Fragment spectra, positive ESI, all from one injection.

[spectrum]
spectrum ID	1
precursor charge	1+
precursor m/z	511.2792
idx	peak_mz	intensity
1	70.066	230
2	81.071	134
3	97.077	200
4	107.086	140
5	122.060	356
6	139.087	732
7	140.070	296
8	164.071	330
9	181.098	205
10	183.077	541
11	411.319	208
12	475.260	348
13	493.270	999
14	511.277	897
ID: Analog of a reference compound (CC(=O)C1C(C)CC2C1C=CC1C3CC=CC(=O)NCCCc4[nH]c(O)c(c4O)C(=O)C=CC3CC12); mass difference +18.0106, +H2O. That gives C29H39N2O6+. The scaffold is a hypothesis. Elutes at 612 s.
Peak assignments: m/z 70.066 C4H8N+; m/z 97.077 C5H9N2+; m/z 107.086 C8H11+; m/z 122.060 C7H8NO+; m/z 139.087 C7H11N2O+; m/z 164.071 C9H10NO2+; m/z 181.098 C9H13N2O2+; m/z 183.077 C8H11N2O3+; m/z 475.260 C29H35N2O4+ loss of 2 H2O; m/z 493.270 C29H37N2O5+ loss of H2O; m/z 511.277 C29H39N2O6+ precursor

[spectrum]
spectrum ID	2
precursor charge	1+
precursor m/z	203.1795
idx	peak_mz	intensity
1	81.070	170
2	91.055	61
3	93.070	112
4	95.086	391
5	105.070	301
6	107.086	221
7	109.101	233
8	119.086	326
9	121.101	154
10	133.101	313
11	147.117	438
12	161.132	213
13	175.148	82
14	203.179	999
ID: Composition C15H23+; not identified further. Elutes at 579 s.
Peak assignments: m/z 81.070 C6H9+; m/z 91.055 C7H7+; m/z 93.070 C7H9+; m/z 95.086 C7H11+; m/z 105.070 C8H9+ loss of C7H14; m/z 107.086 C8H11+ loss of C7H12; m/z 109.101 C8H13+ loss of C7H10; m/z 119.086 C9H11+ loss of C6H12; m/z 121.101 C9H13+ loss of C6H10; m/z 133.101 C10H13+ loss of C5H10; m/z 147.117 C11H15+ loss of C4H8; m/z 161.132 C12H17+ loss of C3H6; m/z 175.148 C13H19+ loss of C2H4; m/z 203.179 C15H23+ precursor

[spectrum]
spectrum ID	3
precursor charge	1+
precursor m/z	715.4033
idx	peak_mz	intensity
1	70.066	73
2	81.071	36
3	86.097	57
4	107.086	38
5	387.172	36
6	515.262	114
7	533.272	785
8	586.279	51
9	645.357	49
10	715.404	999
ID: No confident match or formula. Elutes at 618 s.

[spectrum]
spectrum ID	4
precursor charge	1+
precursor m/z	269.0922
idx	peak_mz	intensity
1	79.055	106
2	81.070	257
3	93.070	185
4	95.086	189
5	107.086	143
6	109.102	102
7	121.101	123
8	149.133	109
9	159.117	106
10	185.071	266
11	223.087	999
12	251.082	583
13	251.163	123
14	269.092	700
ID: Likely formula C15H12N2O3 ([M+H]+, ion C15H13N2O3+). Elutes at 615 s.
Ranked candidates for C15H12N2O3 [M+H]+: 4-oxo-4-(9H-pyrido[3,4-b]indol-1-yl)butanoic acid, O=C(O)CCC(=O)c1nccc2c1[nH]c1ccccc12: 0.43; 4-oxo-4-(9H-pyrido[2,3-b]indol-6-yl)butanoic acid, O=C(O)CCC(=O)c1ccc2[nH]c3ncccc3c2c1: 0.05; something else: 0.52
Peak assignments: m/z 79.055 C6H7+; m/z 93.070 C7H9+; m/z 185.071 C11H9N2O+ loss of C4H4O2; m/z 223.087 C14H11N2O+ loss of CH2O2; m/z 251.082 C15H11N2O2+ loss of H2O; m/z 269.092 C15H13N2O3+ precursor

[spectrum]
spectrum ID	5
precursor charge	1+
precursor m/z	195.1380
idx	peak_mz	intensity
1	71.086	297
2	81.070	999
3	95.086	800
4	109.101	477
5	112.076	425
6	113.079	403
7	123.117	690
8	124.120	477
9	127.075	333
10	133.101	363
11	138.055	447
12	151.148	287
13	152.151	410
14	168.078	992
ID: Composition C12H19O2+; not identified further. Elutes at 593 s.
Peak assignments: m/z 71.086 C5H11+; m/z 81.070 C6H9+; m/z 95.086 C7H11+; m/z 109.101 C8H13+ loss of C4H6O2; m/z 123.117 C9H15+ loss of C3H4O2; m/z 127.075 C7H11O2+ loss of C5H8; m/z 133.101 C10H13+ loss of C2H6O2; m/z 151.148 C11H19+ loss of CO2

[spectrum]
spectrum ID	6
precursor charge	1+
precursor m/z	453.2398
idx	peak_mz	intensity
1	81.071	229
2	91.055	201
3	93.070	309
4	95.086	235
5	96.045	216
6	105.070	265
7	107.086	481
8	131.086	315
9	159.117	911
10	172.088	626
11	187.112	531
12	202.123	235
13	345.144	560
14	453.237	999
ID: Composition C26H33N2O5+; not identified further. Elutes at 630 s.
Peak assignments: m/z 81.071 C6H9+; m/z 91.055 C7H7+; m/z 93.070 C7H9+; m/z 95.086 C7H11+; m/z 96.045 C5H6NO+; m/z 105.070 C8H9+; m/z 107.086 C8H11+; m/z 131.086 C10H11+; m/z 159.117 C12H15+; m/z 172.088 C12H12O+•; m/z 187.112 C13H15O+; m/z 202.123 C13H16NO+; m/z 345.144 C18H21N2O5+; m/z 453.237 C26H33N2O5+ precursor

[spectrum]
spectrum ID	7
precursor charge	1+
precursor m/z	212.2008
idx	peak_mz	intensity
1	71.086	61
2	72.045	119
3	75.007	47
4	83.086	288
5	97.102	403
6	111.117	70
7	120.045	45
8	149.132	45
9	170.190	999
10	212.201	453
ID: Likely formula C13H25NO ([M+H]+, ion C13H26NO+). Elutes at 588 s.
Ranked candidates for C13H25NO [M+H]+: N-undec-10-enylacetamide, C=CCCCCCCCCCNC(C)=O: 0.45; something else: 0.55
Peak assignments: m/z 71.086 C5H11+; m/z 72.045 C3H6NO+; m/z 83.086 C6H11+; m/z 97.102 C7H13+; m/z 111.117 C8H15+; m/z 149.132 C11H17+ loss of C2H9NO; m/z 170.190 C11H24N+ loss of C2H2O; m/z 212.201 C13H26NO+ precursor

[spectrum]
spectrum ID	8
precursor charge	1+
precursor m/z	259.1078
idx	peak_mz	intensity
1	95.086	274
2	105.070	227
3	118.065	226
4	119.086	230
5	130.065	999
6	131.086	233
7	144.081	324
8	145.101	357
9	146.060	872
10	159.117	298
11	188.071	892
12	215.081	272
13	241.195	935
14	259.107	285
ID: Likely formula C14H14N2O3 ([M+H]+, ion C14H15N2O3+). Elutes at 604 s.
Peak assignments: m/z 95.086 C7H11+; m/z 105.070 C8H9+; m/z 118.065 C8H8N+; m/z 119.086 C9H11+; m/z 130.065 C9H8N+; m/z 131.086 C10H11+; m/z 144.081 C10H10N+; m/z 145.101 C11H13+; m/z 146.060 C9H8NO+; m/z 159.117 C12H15+ loss of C2N2O3; m/z 188.071 C11H10NO2+ loss of C3H5NO; m/z 215.081 C12H11N2O2+ loss of C2H4O; m/z 259.107 C14H15N2O3+ precursor

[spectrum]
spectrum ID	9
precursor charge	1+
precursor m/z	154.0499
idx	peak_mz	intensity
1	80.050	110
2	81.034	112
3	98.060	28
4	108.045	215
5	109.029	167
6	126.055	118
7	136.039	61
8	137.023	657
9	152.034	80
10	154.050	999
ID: Likely formula C7H7NO3 ([M+H]+, ion C7H8NO3+). Elutes at 630 s.
Peak assignments: m/z 80.050 C5H6N+ loss of C2H2O3; m/z 81.034 C5H5O+ loss of C2H3NO2; m/z 98.060 C5H8NO+ loss of C2O2; m/z 108.045 C6H6NO+ loss of CH2O2; m/z 109.029 C6H5O2+ loss of CH3NO; m/z 126.055 C6H8NO2+ loss of CO; m/z 136.039 C7H6NO2+ loss of H2O; m/z 137.023 C7H5O3+ loss of NH3; m/z 154.050 C7H8NO3+ precursor

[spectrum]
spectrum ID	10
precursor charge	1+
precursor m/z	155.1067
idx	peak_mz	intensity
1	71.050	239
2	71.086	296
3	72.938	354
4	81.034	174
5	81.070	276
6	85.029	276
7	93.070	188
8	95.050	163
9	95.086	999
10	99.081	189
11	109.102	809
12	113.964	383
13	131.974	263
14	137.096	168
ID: Composition C9H15O2+; not identified further. Elutes at 580 s.
Ranked candidates: 5-pentyl-3H-furan-2-one, CCCCCC1=CCC(=O)O1 as [M+H]+: 0.10; 4-oxononanoic acid, CCCCCC(=O)CCC(=O)O as [M+H-H2O]+: 0.06; something else: 0.84
Peak assignments: m/z 71.050 C4H7O+ loss of C5H8O; m/z 71.086 C5H11+ loss of C4H4O2; m/z 81.034 C5H5O+ loss of C4H10O; m/z 81.070 C6H9+ loss of C3H6O2; m/z 85.029 C4H5O2+ loss of C5H10; m/z 93.070 C7H9+ loss of C2H6O2; m/z 95.050 C6H7O+ loss of C3H8O; m/z 95.086 C7H11+ loss of C2H4O2; m/z 99.081 C6H11O+ loss of C3H4O; m/z 109.102 C8H13+ loss of CH2O2; m/z 137.096 C9H13O+ loss of H2O

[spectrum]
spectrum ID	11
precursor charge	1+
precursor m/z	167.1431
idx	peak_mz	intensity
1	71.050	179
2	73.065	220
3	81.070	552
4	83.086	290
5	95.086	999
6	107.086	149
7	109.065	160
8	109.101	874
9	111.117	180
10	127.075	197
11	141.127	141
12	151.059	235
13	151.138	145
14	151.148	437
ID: Composition C11H19O+; not identified further. Elutes at 578 s.
Peak assignments: m/z 71.050 C4H7O+ loss of C7H12; m/z 73.065 C4H9O+ loss of C7H10; m/z 81.070 C6H9+ loss of C5H10O; m/z 83.086 C6H11+ loss of C5H8O; m/z 95.086 C7H11+ loss of C4H8O; m/z 107.086 C8H11+ loss of C3H8O; m/z 109.065 C7H9O+ loss of C4H10; m/z 109.101 C8H13+ loss of C3H6O; m/z 111.117 C8H15+ loss of C3H4O; m/z 141.127 C9H17O+ loss of C2H2

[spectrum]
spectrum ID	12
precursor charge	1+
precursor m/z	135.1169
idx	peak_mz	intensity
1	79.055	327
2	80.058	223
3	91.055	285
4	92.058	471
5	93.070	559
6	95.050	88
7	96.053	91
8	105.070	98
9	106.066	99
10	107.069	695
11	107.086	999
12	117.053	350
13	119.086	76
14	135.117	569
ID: Composition C10H15+; not identified further. Elutes at 580 s.
Peak assignments: m/z 79.055 C6H7+ loss of C4H8; m/z 91.055 C7H7+ loss of C3H8; m/z 93.070 C7H9+ loss of C3H6; m/z 105.070 C8H9+ loss of C2H6; m/z 107.086 C8H11+ loss of C2H4; m/z 119.086 C9H11+ loss of CH4; m/z 135.117 C10H15+ precursor

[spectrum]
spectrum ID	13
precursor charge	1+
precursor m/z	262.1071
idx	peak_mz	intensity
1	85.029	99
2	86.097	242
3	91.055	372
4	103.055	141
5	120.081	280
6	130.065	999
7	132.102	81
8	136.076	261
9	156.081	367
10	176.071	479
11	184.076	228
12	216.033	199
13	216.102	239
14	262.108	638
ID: Composition C14H16NO4+; not identified further. Elutes at 608 s.
Peak assignments: m/z 85.029 C4H5O2+; m/z 91.055 C7H7+; m/z 103.055 C8H7+; m/z 120.081 C8H10N+; m/z 130.065 C9H8N+; m/z 136.076 C8H10NO+; m/z 156.081 C11H10N+; m/z 176.071 C10H10NO2+ loss of C4H6O2; m/z 184.076 C12H10NO+ loss of C2H6O3; m/z 216.102 C13H14NO2+ loss of CH2O2; m/z 262.108 C14H16NO4+ precursor

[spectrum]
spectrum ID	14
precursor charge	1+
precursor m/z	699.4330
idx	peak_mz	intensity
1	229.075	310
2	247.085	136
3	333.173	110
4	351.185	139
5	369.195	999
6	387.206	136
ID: No confident match or formula. Elutes at 597 s.

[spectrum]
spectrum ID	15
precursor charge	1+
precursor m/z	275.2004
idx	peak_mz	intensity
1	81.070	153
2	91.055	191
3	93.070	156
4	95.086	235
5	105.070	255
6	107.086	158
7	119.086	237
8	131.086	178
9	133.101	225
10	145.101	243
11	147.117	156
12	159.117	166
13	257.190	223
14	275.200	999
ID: Composition C18H27O2+; not identified further. Elutes at 602 s.
Peak assignments: m/z 81.070 C6H9+; m/z 91.055 C7H7+; m/z 93.070 C7H9+; m/z 95.086 C7H11+; m/z 105.070 C8H9+; m/z 107.086 C8H11+; m/z 119.086 C9H11+; m/z 131.086 C10H11+; m/z 133.101 C10H13+; m/z 145.101 C11H13+; m/z 147.117 C11H15+; m/z 159.117 C12H15+; m/z 257.190 C18H25O+ loss of H2O; m/z 275.200 C18H27O2+ precursor

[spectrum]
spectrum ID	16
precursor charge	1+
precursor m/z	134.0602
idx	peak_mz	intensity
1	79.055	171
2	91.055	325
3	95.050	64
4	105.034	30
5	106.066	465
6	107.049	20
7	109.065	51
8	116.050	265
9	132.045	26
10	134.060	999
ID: Composition C8H8NO+; not identified further. Elutes at 582 s.
Ranked candidates: Isoindolin-1-one, OC1=NCc2ccccc21 as [M+H]+: 0.24; 2-Oxindole, O=C1Cc2ccccc2N1 as [M+H]+: 0.07; N-Methylanthranilic Acid, CNc1ccccc1C(=O)O as [M+H-H2O]+: 0.05; something else: 0.64
Peak assignments: m/z 79.055 C6H7+ loss of C2HNO; m/z 91.055 C7H7+ loss of HNCO; m/z 95.050 C6H7O+ loss of C2HN; m/z 105.034 C7H5O+ loss of CH3N; m/z 106.066 C7H8N+ loss of CO; m/z 107.049 C7H7O+ loss of HCN; m/z 116.050 C8H6N+ loss of H2O; m/z 134.060 C8H8NO+ precursor

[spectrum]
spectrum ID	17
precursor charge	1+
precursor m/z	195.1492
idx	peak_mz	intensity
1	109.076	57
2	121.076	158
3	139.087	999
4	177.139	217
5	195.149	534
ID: Composition C11H19N2O+; not identified further. Likely class: Diazines. Elutes at 597 s.
Peak assignments: m/z 109.076 C6H9N2+ loss of C5H10O; m/z 121.076 C7H9N2+ loss of C4H10O; m/z 139.087 C7H11N2O+ loss of C4H8; m/z 177.139 C11H17N2+ loss of H2O; m/z 195.149 C11H19N2O+ precursor

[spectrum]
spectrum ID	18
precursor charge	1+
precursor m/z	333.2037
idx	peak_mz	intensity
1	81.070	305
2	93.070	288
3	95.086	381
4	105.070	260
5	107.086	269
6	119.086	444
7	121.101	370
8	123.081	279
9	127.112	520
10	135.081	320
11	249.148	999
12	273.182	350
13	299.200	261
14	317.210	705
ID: Composition C18H30NaO4+; not identified further. This ion alone may not settle the call. Elutes at 626 s.
Peak assignments: m/z 81.070 C6H9+; m/z 93.070 C7H9+; m/z 95.086 C7H11+; m/z 105.070 C8H9+; m/z 107.086 C8H11+; m/z 119.086 C9H11+; m/z 121.101 C9H13+; m/z 123.081 C8H11O+; m/z 127.112 C8H15O+; m/z 135.081 C9H11O+; m/z 249.148 C15H21O3+ loss of C3H9NaO; m/z 273.182 C16H26NaO2+ loss of C2H4O2

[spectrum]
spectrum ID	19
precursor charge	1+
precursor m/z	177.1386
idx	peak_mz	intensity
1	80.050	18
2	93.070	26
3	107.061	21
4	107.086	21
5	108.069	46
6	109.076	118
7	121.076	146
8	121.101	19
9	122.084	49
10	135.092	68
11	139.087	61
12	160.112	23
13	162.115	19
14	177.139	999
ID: Composition C11H17N2+; not identified further. Elutes at 597 s.
Peak assignments: m/z 80.050 C5H6N+ loss of C6H11N; m/z 93.070 C7H9+ loss of C4H8N2; m/z 107.061 C6H7N2+ loss of C5H10; m/z 107.086 C8H11+ loss of C3H6N2; m/z 108.069 C6H8N2+•; m/z 109.076 C6H9N2+ loss of C5H8; m/z 121.076 C7H9N2+ loss of C4H8; m/z 121.101 C9H13+ loss of C2H4N2; m/z 122.084 C7H10N2+•; m/z 135.092 C8H11N2+ loss of C3H6; m/z 160.112 C11H14N+ loss of NH3; m/z 162.115 C10H14N2+•; m/z 177.139 C11H17N2+ precursor

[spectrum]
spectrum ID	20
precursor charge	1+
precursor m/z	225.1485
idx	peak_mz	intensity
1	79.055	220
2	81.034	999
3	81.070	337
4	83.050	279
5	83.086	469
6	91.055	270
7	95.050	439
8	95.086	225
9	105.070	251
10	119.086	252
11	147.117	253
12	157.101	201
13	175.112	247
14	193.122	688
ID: Likely formula C13H20O3 ([M+H]+, ion C13H21O3+). Elutes at 610 s.
Ranked candidates for C13H20O3 [M+H]+: methyl 8-(furan-2-yl)octanoate, COC(=O)CCCCCCCc1ccco1: 0.35; something else: 0.65
Peak assignments: m/z 79.055 C6H7+; m/z 81.034 C5H5O+; m/z 81.070 C6H9+; m/z 83.050 C5H7O+; m/z 83.086 C6H11+; m/z 91.055 C7H7+; m/z 95.050 C6H7O+; m/z 95.086 C7H11+; m/z 105.070 C8H9+; m/z 119.086 C9H11+; m/z 147.117 C11H15+ loss of C2H6O3; m/z 157.101 C12H13+ loss of CH8O3; m/z 175.112 C12H15O+ loss of CH6O2; m/z 193.122 C12H17O2+ loss of CH4O

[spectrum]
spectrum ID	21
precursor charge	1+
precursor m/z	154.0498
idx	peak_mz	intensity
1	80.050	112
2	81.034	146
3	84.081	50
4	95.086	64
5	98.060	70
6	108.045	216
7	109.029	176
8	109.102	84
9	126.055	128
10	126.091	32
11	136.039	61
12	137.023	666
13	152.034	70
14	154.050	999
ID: Composition C7H8NO3+; not identified further. Elutes at 606 s.
Peak assignments: m/z 80.050 C5H6N+ loss of C2H2O3; m/z 81.034 C5H5O+ loss of C2H3NO2; m/z 98.060 C5H8NO+ loss of C2O2; m/z 108.045 C6H6NO+ loss of CH2O2; m/z 109.029 C6H5O2+ loss of CH3NO; m/z 126.055 C6H8NO2+ loss of CO; m/z 136.039 C7H6NO2+ loss of H2O; m/z 137.023 C7H5O3+ loss of NH3; m/z 154.050 C7H8NO3+ precursor

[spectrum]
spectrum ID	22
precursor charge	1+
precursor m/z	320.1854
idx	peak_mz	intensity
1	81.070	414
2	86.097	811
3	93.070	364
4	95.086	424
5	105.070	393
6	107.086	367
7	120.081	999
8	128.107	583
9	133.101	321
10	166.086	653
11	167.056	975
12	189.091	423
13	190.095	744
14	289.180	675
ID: Likely formula C18H25NO4 ([M+H]+, ion C18H26NO4+). Elutes at 629 s.
Peak assignments: m/z 81.070 C6H9+; m/z 86.097 C5H12N+; m/z 93.070 C7H9+; m/z 95.086 C7H11+; m/z 105.070 C8H9+; m/z 107.086 C8H11+; m/z 120.081 C8H10N+; m/z 128.107 C7H14NO+; m/z 133.101 C10H13+; m/z 166.086 C9H12NO2+; m/z 189.091 C12H13O2+

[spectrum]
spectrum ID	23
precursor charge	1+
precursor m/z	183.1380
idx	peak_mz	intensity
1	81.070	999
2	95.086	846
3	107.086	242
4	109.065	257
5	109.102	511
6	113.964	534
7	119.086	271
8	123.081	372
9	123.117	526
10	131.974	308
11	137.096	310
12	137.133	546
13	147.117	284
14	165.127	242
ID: Composition C11H19O2+; not identified further. Elutes at 583 s.
Peak assignments: m/z 81.070 C6H9+; m/z 95.086 C7H11+ loss of C4H8O2; m/z 107.086 C8H11+ loss of C3H8O2; m/z 109.065 C7H9O+ loss of C4H10O; m/z 109.102 C8H13+ loss of C3H6O2; m/z 119.086 C9H11+ loss of C2H8O2; m/z 123.081 C8H11O+ loss of C3H8O; m/z 123.117 C9H15+ loss of C2H4O2; m/z 137.096 C9H13O+ loss of C2H6O; m/z 137.133 C10H17+ loss of CH2O2; m/z 147.117 C11H15+ loss of 2 H2O; m/z 165.127 C11H17O+ loss of H2O

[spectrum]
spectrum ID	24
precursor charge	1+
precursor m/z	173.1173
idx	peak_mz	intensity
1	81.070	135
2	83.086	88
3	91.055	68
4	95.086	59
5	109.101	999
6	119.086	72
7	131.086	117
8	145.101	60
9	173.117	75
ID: Composition C9H17O3+; not identified further. Elutes at 596 s.
Peak assignments: m/z 81.070 C6H9+ loss of C3H8O3; m/z 83.086 C6H11+ loss of C3H6O3; m/z 91.055 C7H7+ loss of C2H10O3; m/z 95.086 C7H11+ loss of C2H6O3; m/z 109.101 C8H13+ loss of CH2O2 + H2O; m/z 119.086 C9H11+ loss of 3 H2O; m/z 173.117 C9H17O3+ precursor

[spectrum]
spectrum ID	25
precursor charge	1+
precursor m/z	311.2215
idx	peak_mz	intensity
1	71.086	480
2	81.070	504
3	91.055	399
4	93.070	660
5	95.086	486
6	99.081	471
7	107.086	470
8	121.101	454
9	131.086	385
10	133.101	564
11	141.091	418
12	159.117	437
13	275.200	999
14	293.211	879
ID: Composition C18H31O4+; not identified further. Likely class: Fatty Acyls. Elutes at 630 s.
Peak assignments: m/z 71.086 C5H11+; m/z 81.070 C6H9+; m/z 91.055 C7H7+; m/z 93.070 C7H9+; m/z 95.086 C7H11+; m/z 99.081 C6H11O+; m/z 107.086 C8H11+; m/z 121.101 C9H13+; m/z 131.086 C10H11+; m/z 133.101 C10H13+; m/z 141.091 C8H13O2+; m/z 159.117 C12H15+; m/z 275.200 C18H27O2+ loss of 2 H2O; m/z 293.211 C18H29O3+ loss of H2O

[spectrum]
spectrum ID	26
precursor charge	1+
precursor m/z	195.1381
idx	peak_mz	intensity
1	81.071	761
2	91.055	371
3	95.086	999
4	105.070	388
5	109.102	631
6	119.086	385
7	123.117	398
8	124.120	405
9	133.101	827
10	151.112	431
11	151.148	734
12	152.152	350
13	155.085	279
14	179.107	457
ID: Composition C12H19O2+; not identified further. Elutes at 622 s.
Peak assignments: m/z 81.071 C6H9+; m/z 91.055 C7H7+; m/z 95.086 C7H11+; m/z 105.070 C8H9+ loss of C4H10O2; m/z 109.102 C8H13+ loss of C4H6O2; m/z 119.086 C9H11+ loss of C3H8O2; m/z 123.117 C9H15+ loss of C3H4O2; m/z 133.101 C10H13+ loss of C2H6O2; m/z 151.112 C10H15O+ loss of C2H4O; m/z 151.148 C11H19+ loss of CO2; m/z 179.107 C11H15O2+ loss of CH4

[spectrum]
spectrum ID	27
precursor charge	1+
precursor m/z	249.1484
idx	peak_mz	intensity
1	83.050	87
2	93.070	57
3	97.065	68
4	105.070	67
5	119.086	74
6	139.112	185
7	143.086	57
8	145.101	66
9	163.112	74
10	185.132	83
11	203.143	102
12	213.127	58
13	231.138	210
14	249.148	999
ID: Composition C15H21O3+; not identified further. Elutes at 598 s.
Peak assignments: m/z 83.050 C5H7O+; m/z 93.070 C7H9+; m/z 97.065 C6H9O+; m/z 105.070 C8H9+; m/z 119.086 C9H11+; m/z 139.112 C9H15O+; m/z 143.086 C11H11+; m/z 145.101 C11H13+; m/z 163.112 C11H15O+ loss of C4H6O2; m/z 185.132 C14H17+ loss of CH2O2 + H2O; m/z 203.143 C14H19O+ loss of CH2O2; m/z 213.127 C15H17O+ loss of 2 H2O; m/z 231.138 C15H19O2+ loss of H2O; m/z 249.148 C15H21O3+ precursor

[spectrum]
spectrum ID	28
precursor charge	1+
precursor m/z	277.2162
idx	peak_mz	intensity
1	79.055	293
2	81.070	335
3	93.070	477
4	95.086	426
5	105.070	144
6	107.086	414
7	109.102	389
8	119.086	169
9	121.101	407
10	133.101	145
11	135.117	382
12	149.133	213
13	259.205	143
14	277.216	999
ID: Composition C18H29O2+; not identified further. Elutes at 626 s.
Peak assignments: m/z 79.055 C6H7+; m/z 81.070 C6H9+; m/z 93.070 C7H9+; m/z 95.086 C7H11+; m/z 105.070 C8H9+; m/z 107.086 C8H11+; m/z 109.102 C8H13+; m/z 119.086 C9H11+; m/z 121.101 C9H13+; m/z 133.101 C10H13+; m/z 135.117 C10H15+; m/z 149.133 C11H17+; m/z 259.205 C18H27O+ loss of H2O; m/z 277.216 C18H29O2+ precursor

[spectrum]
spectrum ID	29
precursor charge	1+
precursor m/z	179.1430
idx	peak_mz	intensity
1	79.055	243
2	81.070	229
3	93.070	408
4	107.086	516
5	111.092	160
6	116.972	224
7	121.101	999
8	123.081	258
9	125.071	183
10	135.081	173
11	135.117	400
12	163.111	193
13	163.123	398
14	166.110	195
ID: Composition C12H19O+; not identified further. Elutes at 586 s.
Peak assignments: m/z 79.055 C6H7+; m/z 81.070 C6H9+ loss of C6H10O; m/z 93.070 C7H9+ loss of C5H10O; m/z 107.086 C8H11+ loss of C4H8O; m/z 121.101 C9H13+ loss of C3H6O; m/z 123.081 C8H11O+ loss of C4H8; m/z 135.081 C9H11O+ loss of C3H8; m/z 135.117 C10H15+ loss of C2H4O; m/z 163.111 C11H15O+ loss of CH4

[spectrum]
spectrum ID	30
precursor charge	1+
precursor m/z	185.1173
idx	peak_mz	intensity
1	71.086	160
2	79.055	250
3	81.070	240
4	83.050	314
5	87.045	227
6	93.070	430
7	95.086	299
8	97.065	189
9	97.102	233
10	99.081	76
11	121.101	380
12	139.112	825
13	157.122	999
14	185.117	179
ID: Composition C10H17O3+; not identified further. Elutes at 607 s.
Peak assignments: m/z 71.086 C5H11+; m/z 79.055 C6H7+; m/z 81.070 C6H9+; m/z 83.050 C5H7O+; m/z 87.045 C4H7O2+ loss of C6H10O; m/z 93.070 C7H9+ loss of C3H8O3; m/z 95.086 C7H11+ loss of C3H6O3; m/z 97.065 C6H9O+ loss of C4H8O2; m/z 97.102 C7H13+ loss of C3H4O3; m/z 99.081 C6H11O+ loss of C4H6O2; m/z 121.101 C9H13+ loss of CH2O2 + H2O; m/z 139.112 C9H15O+ loss of CH2O2; m/z 157.122 C9H17O2+ loss of CO; m/z 185.117 C10H17O3+ precursor

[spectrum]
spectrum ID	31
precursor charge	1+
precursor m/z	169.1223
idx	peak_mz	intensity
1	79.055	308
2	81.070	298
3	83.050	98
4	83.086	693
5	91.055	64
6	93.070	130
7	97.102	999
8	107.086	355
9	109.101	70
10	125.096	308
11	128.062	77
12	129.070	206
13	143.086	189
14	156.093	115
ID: Composition C10H17O2+; not identified further. Elutes at 592 s.
Peak assignments: m/z 79.055 C6H7+ loss of C4H10O2; m/z 81.070 C6H9+ loss of C4H8O2; m/z 83.050 C5H7O+ loss of C5H10O; m/z 83.086 C6H11+ loss of C4H6O2; m/z 91.055 C7H7+ loss of C3H10O2; m/z 93.070 C7H9+ loss of C3H8O2; m/z 97.102 C7H13+ loss of C3H4O2; m/z 107.086 C8H11+ loss of C2H6O2; m/z 109.101 C8H13+ loss of C2H4O2; m/z 125.096 C8H13O+ loss of C2H4O

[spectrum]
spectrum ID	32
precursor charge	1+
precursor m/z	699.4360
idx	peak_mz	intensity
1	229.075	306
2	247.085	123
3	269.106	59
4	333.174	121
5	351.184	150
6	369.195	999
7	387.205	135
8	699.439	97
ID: No confident match or formula. Elutes at 596 s.

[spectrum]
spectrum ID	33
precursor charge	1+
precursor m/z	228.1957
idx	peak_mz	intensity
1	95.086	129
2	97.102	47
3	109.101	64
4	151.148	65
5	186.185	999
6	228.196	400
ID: Likely formula C13H25NO2 ([M+H]+, ion C13H26NO2+). Elutes at 597 s.
Ranked candidates for C13H25NO2 [M+H]+: N-(9-methyl-8-oxodecyl)acetamide, CC(=O)NCCCCCCCC(=O)C(C)C: 0.14; N-(10-oxoundecyl)acetamide, CC(=O)CCCCCCCCCNC(C)=O: 0.13; CCCC(O)CC1CCCC(CC(C)=O)N1: 0.12; N-(8-oxoundecyl)acetamide, CCCC(=O)CCCCCCCNC(C)=O: 0.04; something else: 0.57
Peak assignments: m/z 95.086 C7H11+; m/z 97.102 C7H13+; m/z 109.101 C8H13+; m/z 151.148 C11H19+ loss of C2H7NO2; m/z 186.185 C11H24NO+ loss of C2H2O; m/z 228.196 C13H26NO2+ precursor

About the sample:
Species: Streptomyces clavuligerus
Strain: ATCC 27064
Genotype: wild type
Dataset: Streptomyces clavuligerus Lab
